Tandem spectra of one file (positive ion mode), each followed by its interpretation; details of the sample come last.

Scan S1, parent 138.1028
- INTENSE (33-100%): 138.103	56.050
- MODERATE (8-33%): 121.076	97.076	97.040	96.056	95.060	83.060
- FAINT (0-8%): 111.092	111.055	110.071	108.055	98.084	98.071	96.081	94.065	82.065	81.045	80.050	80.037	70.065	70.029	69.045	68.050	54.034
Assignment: The ion is C7H12N3+. Elutes at 588 s.
Peaks: 54.034 = C3H4N+ (loss of C4H8N2); 56.050 = C3H6N+ (loss of C4H6N2); 68.050 = C4H6N+ (loss of C3H6N2); 69.045 = C3H5N2+ (loss of C4H7N); 70.065 = C4H8N+ (loss of C3H4N2); 80.050 = C5H6N+ (loss of C2H6N2); 81.045 = C4H5N2+ (loss of C3H7N); 82.065 = C5H8N+ (loss of C2H4N2); 83.060 = C4H7N2+ (loss of C3H5N); 94.065 = C6H8N+ (loss of CH4N2); 95.060 = C5H7N2+ (loss of C2H5N); 96.056 = C4H6N3+ (loss of C3H6); 96.081 = C6H10N+ (loss of CH2N2); 97.076 = C5H9N2+ (loss of C2H3N); 98.071 = C4H8N3+ (loss of C3H4); 108.055 = C5H6N3+ (loss of C2H6); 110.071 = C5H8N3+ (loss of C2H4); 111.092 = C6H11N2+ (loss of HCN); 121.076 = C7H9N2+ (loss of NH3); 138.103 = C7H12N3+ (precursor)

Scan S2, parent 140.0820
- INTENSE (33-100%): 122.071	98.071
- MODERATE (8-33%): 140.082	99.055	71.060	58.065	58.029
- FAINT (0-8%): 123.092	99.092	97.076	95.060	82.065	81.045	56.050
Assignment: Likely formula C6H9N3O ([M+H]+, ion C6H10N3O+). Elutes at 589 s.
Peaks: 56.050 = C3H6N+ (loss of C3H4N2O); 58.029 = C2H4NO+ (loss of C4H6N2); 58.065 = C3H8N+ (loss of C3H2N2O); 71.060 = C3H7N2+ (loss of C3H3NO); 81.045 = C4H5N2+ (loss of C2H5NO); 82.065 = C5H8N+ (loss of CH2N2O); 95.060 = C5H7N2+ (loss of CH3NO); 97.076 = C5H9N2+ (loss of HNCO); 98.071 = C4H8N3+ (loss of C2H2O); 99.055 = C4H7N2O+ (loss of C2H3N); 122.071 = C6H8N3+ (loss of H2O); 140.082 = C6H10N3O+ (precursor)

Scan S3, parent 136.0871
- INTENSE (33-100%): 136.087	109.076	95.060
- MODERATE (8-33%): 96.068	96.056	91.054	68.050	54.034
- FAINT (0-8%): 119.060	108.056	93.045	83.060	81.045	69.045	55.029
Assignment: The ion is C7H10N3+. Elutes at 589 s.
Peaks: 54.034 = C3H4N+ (loss of C4H6N2); 55.029 = C2H3N2+ (loss of C5H7N); 68.050 = C4H6N+ (loss of C3H4N2); 69.045 = C3H5N2+ (loss of C4H5N); 81.045 = C4H5N2+ (loss of C3H5N); 83.060 = C4H7N2+ (loss of C3H3N); 93.045 = C5H5N2+ (loss of C2H5N); 95.060 = C5H7N2+ (loss of C2H3N); 96.056 = C4H6N3+ (loss of C3H4); 108.056 = C5H6N3+ (loss of C2H4); 109.076 = C6H9N2+ (loss of HCN); 119.060 = C7H7N2+ (loss of NH3); 136.087 = C7H10N3+ (precursor)

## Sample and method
Species: Mus musculus
Mass spectrometer: Q Exactive
Title: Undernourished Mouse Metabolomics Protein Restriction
